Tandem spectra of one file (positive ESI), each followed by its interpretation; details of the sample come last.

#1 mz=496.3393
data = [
    (104.1077,1136,"C5H14NO+"),
    (124.9993,884,"C2H6O4P+"),
    (162.9671,245),
    (162.9896,203),
    (164.9856,364),
    (166.0631,364),
    (184.0731,9999,"C5H15NO4P+"),
    (185.0759,435),
    (258.1136,201),
    (313.2737,748,"C19H37O3+"),
    (314.2710,267),
    (331.1784,260),
    (478.3315,564,"C24H49NO6P+"),
    (496.3372,1640,"C24H51NO7P+ precursor")
]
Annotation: Level 3: LPC 16:0 | C24H50NO7P | [M+H]+. Retention 475 s.

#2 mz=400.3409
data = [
    (135.1163,210),
    (281.2460,9999,"C18H33O2+"),
    (282.2491,2430),
    (282.2771,1783,"C18H36NO+"),
    (283.2527,223),
    (283.2792,469),
    (400.3392,942,"C23H46NO4+ precursor")
]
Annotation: C23H46NO4+; most likely C23H46NO4 as [M]+. No structure assigned. Retention 465 s.
Structure candidates for C23H46NO4 [M]+, most likely first: CCCCCCC=CCCCCCCCC(=O)OCC[N+](C)(CCO)CCO (25%); 2-[(3S)-3-acetyloxyhexadecanoyl]oxyethyl-trimethylazanium, CCCCCCCCCCCCCC(CC(=O)OCC[N+](C)(C)C)OC(C)=O (9%); not listed (66%)

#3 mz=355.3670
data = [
    (239.2396,510,"C16H31O+"),
    (282.2789,577,"C18H36NO+"),
    (296.2936,9999,"C19H38NO+"),
    (297.2978,1559)
]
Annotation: The ion is C22H47N2O+. Retention 476 s.
Structure candidates for C22H47N2O [M]+, most likely first: 3-(hexadecanoylamino)propyl-trimethylazanium, CCCCCCCCCCCCCCCC(=O)NCCC[N+](C)(C)C (26%); 2-[hexadecanoyl(methyl)amino]ethyl-trimethylazanium, CCCCCCCCCCCCCCCC(=O)N(C)CC[N+](C)(C)C (4%); CCCCCCCCCCCCCCCNC(=O)CCC[N+](C)(C)C (in silico) (3%); not listed (67%)

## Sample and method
Source given for the study: Homo sapiens
MS platform: maXis
Preparation in this study: Dust extracts analysed by reversed-phase LC on a Bruker maXis QTOF, positive mode data-dependent MS/MS, m/z 50-2000, 16 min gradient.
Health: no asthma
Material: child mattress dust
Study: Mattress Dust
